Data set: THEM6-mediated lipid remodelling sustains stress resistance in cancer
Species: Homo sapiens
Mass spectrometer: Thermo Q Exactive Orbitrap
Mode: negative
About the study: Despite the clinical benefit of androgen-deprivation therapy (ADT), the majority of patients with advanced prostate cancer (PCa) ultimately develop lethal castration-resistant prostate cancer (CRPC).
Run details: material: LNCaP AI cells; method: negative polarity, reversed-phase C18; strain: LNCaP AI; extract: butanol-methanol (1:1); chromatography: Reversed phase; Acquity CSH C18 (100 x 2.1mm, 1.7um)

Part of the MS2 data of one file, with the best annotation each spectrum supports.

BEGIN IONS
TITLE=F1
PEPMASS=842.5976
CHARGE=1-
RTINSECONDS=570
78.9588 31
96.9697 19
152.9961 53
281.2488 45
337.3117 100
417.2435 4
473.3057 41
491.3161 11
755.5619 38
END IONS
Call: Fragments are those of a phosphatidylserine. Mass fits PS 18:1_22:1, C46H86NO10P, as [M-H]-.
Peak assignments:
- 755.5619 C43H80O8P- loss of C3H5NO2
- 491.3161 C25H48O7P-
- 473.3057 C25H46O6P-
- 417.2435 C28H33O3-
- 337.3117 C22H41O2-
- 281.2488 C18H33O2-
- 152.9961 C3H6O5P-
- 96.9697 H2O4P-
- 78.9588 O3P-

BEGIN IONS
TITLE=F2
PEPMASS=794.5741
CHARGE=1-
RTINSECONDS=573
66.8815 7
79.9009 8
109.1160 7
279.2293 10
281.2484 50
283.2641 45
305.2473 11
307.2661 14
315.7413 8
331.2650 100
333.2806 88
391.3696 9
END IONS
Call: Likely formula C45H82NO8P ([M-H]-, ion C45H81NO8P-). Class: Glycerophospholipids.
Peak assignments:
- 333.2806 C22H37O2-
- 331.2650 C22H35O2-
- 283.2641 C18H35O2-
- 281.2484 C18H33O2-

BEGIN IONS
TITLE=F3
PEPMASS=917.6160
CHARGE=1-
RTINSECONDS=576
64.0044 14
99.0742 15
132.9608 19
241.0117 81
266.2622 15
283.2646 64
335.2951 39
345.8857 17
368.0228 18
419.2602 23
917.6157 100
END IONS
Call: PI 18:0_22:2, C49H91O13P, [M-H]-; phosphatidylinositol by its class-specific fragments.
Peak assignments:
- 917.6157 C49H90O13P- precursor
- 419.2602 C28H35O3-
- 335.2951 C22H39O2-
- 283.2646 C18H35O2-
- 241.0117 C6H10O8P-

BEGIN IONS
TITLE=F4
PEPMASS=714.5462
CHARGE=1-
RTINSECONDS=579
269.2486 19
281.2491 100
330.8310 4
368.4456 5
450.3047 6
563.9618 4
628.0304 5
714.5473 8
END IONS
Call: Likely formula C40H78NO7P ([M-H]-, ion C40H77NO7P-). Class: Glycerophospholipids.
Peak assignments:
- 714.5473 C40H77NO7P- precursor
- 281.2491 C18H33O2-
- 269.2486 C17H33O2-

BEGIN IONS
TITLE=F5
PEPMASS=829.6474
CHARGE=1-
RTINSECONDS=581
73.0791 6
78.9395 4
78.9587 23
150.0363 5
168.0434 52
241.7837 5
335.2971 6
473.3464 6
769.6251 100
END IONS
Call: Level 3: SM 40:2;O2 | C45H89N2O6P | [M+HCOO]-. Sum composition; the individual chains are not resolved.
Peak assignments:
- 769.6251 C44H86N2O6P- loss of C2H4O2
- 335.2971 C22H39O2-
- 168.0434 C4H11NO4P-
- 78.9587 O3P-

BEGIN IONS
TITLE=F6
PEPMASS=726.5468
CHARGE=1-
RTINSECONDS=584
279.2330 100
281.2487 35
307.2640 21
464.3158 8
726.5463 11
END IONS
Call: Likely formula C41H78NO7P ([M-H]-, ion C41H77NO7P-).
Peak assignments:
- 726.5463 C41H77NO7P- precursor
- 464.3158 C23H47NO6P-
- 307.2640 C20H35O2-
- 281.2487 C18H33O2-
- 279.2330 C18H31O2-

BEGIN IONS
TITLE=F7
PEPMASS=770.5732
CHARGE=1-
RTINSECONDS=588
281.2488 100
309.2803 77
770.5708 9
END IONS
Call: [M-H]- of PE 18:1_20:1, C43H82NO8P (rule-based lipid annotation).
Peak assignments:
- 770.5708 C43H81NO8P- precursor
- 309.2803 C20H37O2-
- 281.2488 C18H33O2-

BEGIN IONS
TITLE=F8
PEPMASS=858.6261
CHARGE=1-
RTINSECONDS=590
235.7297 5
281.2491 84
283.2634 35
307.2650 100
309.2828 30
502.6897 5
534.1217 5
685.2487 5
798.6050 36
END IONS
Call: [M+HCOO]- of PC 18:0_20:2, C46H88NO8P (rule-based lipid annotation). Double-bond positions are not determined.
Peak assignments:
- 798.6050 C45H85NO8P- loss of C2H4O2
- 307.2650 C20H35O2-
- 283.2634 C18H35O2-
- 281.2491 C18H33O2-

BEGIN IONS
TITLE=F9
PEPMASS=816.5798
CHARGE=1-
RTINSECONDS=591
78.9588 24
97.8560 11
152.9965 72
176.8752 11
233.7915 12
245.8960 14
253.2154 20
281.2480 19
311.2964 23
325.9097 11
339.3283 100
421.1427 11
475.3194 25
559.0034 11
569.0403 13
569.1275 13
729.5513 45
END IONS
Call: Likely formula C44H84NO10P ([M-H]-, ion C44H83NO10P-). Class: Glycerophospholipids.
Peak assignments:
- 475.3194 C25H48O6P-
- 421.1427 C21H26O7P-
- 339.3283 C22H43O2-
- 311.2964 C20H39O2-
- 281.2480 C18H33O2-
- 152.9965 C3H6O5P-
- 78.9588 O3P-

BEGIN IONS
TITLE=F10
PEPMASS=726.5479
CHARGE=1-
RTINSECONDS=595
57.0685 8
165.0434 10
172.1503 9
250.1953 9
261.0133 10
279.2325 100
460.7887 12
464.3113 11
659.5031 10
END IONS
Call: Likely formula C41H78NO7P ([M-H]-, ion C41H77NO7P-). Class: Glycerophospholipids.
Peak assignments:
- 659.5031 C37H72O7P- loss of C4H5N
- 279.2325 C18H31O2-

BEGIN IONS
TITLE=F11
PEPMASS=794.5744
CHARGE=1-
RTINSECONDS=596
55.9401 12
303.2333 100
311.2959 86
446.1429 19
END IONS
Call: Likely formula C45H82NO8P ([M-H]-, ion C45H81NO8P-). Class: Glycerophospholipids.
Peak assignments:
- 311.2959 C20H39O2-
- 303.2333 C20H31O2-

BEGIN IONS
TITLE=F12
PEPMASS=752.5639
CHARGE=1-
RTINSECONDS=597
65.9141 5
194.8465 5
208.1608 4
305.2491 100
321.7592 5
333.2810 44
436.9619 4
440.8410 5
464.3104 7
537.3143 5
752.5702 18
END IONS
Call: Likely formula C43H80NO7P ([M-H]-, ion C43H79NO7P-). Class: Glycerophospholipids.
Peak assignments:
- 333.2810 C22H37O2-
- 305.2491 C20H33O2-

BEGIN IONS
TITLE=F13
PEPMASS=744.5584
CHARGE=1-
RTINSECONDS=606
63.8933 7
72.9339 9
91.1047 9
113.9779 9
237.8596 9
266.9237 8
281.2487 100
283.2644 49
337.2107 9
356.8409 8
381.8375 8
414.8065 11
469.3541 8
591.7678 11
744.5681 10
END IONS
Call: Likely formula C41H80NO8P ([M-H]-, ion C41H79NO8P-). Class: Glycerophospholipids.
Peak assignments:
- 283.2644 C18H35O2-
- 281.2487 C18H33O2-

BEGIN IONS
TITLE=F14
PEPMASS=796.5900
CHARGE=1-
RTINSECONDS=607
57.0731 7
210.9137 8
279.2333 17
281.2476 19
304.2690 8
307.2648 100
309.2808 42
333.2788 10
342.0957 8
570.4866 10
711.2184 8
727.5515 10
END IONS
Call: Likely formula C45H84NO8P ([M-H]-, ion C45H83NO8P-). Class: Glycerophospholipids.
Peak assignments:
- 333.2788 C22H37O2-
- 309.2808 C20H37O2-
- 307.2648 C20H35O2-
- 279.2333 C18H31O2-

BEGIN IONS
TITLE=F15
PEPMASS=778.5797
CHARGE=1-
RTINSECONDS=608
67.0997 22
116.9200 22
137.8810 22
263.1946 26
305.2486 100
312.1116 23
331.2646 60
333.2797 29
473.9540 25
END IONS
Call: Likely formula C45H82NO7P ([M-H]-, ion C45H81NO7P-). Class: Glycerophospholipids.
Peak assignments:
- 333.2797 C22H37O2-
- 331.2646 C22H35O2-
- 305.2486 C20H33O2-

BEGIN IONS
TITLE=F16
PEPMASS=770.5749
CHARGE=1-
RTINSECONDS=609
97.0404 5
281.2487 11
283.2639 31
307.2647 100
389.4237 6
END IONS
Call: Likely formula C43H82NO8P ([M-H]-, ion C43H81NO8P-).
Peak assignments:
- 307.2647 C20H35O2-
- 283.2639 C18H35O2-
- 281.2487 C18H33O2-

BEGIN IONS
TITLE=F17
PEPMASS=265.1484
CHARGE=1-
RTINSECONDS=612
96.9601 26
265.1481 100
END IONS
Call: Likely formula C12H26O4S ([M-H]-, ion C12H25O4S-).
Ranked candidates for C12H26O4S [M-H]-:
- Dodecyl sulfate, CCCCCCCCCCCCOS(=O)(=O)O: 30%
- dodecan-5-yl hydrogen sulfate, CCCCCCCC(CCCC)OS(=O)(=O)O: 5%
- dodecan-4-yl hydrogen sulfate, CCCCCCCCC(CCC)OS(=O)(=O)O: 4%
- dodecan-6-yl hydrogen sulfate, CCCCCCC(CCCCC)OS(=O)(=O)O: 3%
- other: 58%
Peak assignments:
- 265.1481 C12H25O4S- precursor
- 96.9601 HO4S-

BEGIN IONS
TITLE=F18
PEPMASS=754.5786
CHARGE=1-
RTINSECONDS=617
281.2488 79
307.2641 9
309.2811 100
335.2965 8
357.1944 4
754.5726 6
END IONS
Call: Likely formula C43H82NO7P ([M-H]-, ion C43H81NO7P-). Class: Glycerophospholipids.
Peak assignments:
- 754.5726 C43H81NO7P- precursor
- 335.2965 C22H39O2-
- 309.2811 C20H37O2-
- 307.2641 C20H35O2-
- 281.2488 C18H33O2-

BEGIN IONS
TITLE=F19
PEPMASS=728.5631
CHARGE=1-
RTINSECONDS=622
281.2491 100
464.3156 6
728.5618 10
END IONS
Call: Composition C41H79NO7P-; not identified further. Class: Glycerophospholipids.
Peak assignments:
- 728.5618 C41H79NO7P- precursor
- 464.3156 C23H47NO6P-
- 281.2491 C18H33O2-

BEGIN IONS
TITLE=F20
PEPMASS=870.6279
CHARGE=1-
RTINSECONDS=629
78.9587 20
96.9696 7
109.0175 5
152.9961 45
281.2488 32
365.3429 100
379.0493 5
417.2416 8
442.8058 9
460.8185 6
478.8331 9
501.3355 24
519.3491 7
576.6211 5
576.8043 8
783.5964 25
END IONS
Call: Head-group and chain ions give phosphatidylserine: PS 18:1_24:1, C48H90NO10P, [M-H]-.
Peak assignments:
- 501.3355 C27H50O6P-
- 417.2416 C21H38O6P-
- 365.3429 C24H45O2-
- 281.2488 C18H33O2-
- 152.9961 C3H6O5P-
- 96.9696 H2O4P-
- 78.9587 O3P-

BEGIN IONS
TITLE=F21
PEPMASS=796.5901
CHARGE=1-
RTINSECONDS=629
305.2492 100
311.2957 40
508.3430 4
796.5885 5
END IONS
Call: [M-H]- of PE 20:0_20:3, C45H84NO8P (rule-based lipid annotation).
Peak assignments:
- 796.5885 C45H83NO8P- precursor
- 508.3430 C25H51NO7P-
- 311.2957 C20H39O2-
- 305.2492 C20H33O2-

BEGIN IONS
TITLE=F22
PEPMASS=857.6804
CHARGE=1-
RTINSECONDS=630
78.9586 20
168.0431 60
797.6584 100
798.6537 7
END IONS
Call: Lipid: SM 42:2;O2 (C47H93N2O6P, [M+HCOO]-).
Peak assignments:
- 168.0431 C4H11NO4P-
- 78.9586 O3P-

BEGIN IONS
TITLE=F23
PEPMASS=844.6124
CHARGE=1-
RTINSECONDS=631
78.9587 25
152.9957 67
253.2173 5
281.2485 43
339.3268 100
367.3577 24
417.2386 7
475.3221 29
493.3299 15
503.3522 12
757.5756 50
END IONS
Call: phosphatidylserine; PS 18:1_22:0; C46H88NO10P; [M-H]-.
Peak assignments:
- 757.5756 C43H82O8P- loss of C3H5NO2
- 503.3522 C27H52O6P-
- 493.3299 C25H50O7P-
- 367.3577 C24H47O2-
- 339.3268 C22H43O2-
- 281.2485 C18H33O2-
- 253.2173 C16H29O2-
- 152.9957 C3H6O5P-
- 78.9587 O3P-

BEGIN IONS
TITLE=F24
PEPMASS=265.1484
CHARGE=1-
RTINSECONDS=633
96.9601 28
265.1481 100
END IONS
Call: Likely formula C12H26O4S ([M-H]-, ion C12H25O4S-). Class: Organic sulfuric acids and derivatives.
Ranked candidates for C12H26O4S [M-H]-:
- Dodecyl sulfate, CCCCCCCCCCCCOS(=O)(=O)O: 30%
- dodecan-5-yl hydrogen sulfate, CCCCCCCC(CCCC)OS(=O)(=O)O: 4%
- dodecan-4-yl hydrogen sulfate, CCCCCCCCC(CCC)OS(=O)(=O)O: 3%
- other: 63%
Peak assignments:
- 265.1481 C12H25O4S- precursor
- 96.9601 HO4S-

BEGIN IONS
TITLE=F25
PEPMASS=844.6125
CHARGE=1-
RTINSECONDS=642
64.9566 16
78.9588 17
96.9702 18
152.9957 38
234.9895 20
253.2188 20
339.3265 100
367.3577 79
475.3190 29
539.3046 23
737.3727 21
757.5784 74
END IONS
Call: Lipid: PS 16:1_24:0 (C46H88NO10P, [M-H]-). Chain lengths come from the fragments; sn-positions and double-bond positions are open.
Peak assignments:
- 475.3190 C25H48O6P-
- 367.3577 C24H47O2-
- 339.3265 C22H43O2-
- 152.9957 C3H6O5P-
- 96.9702 H2O4P-
- 78.9588 O3P-
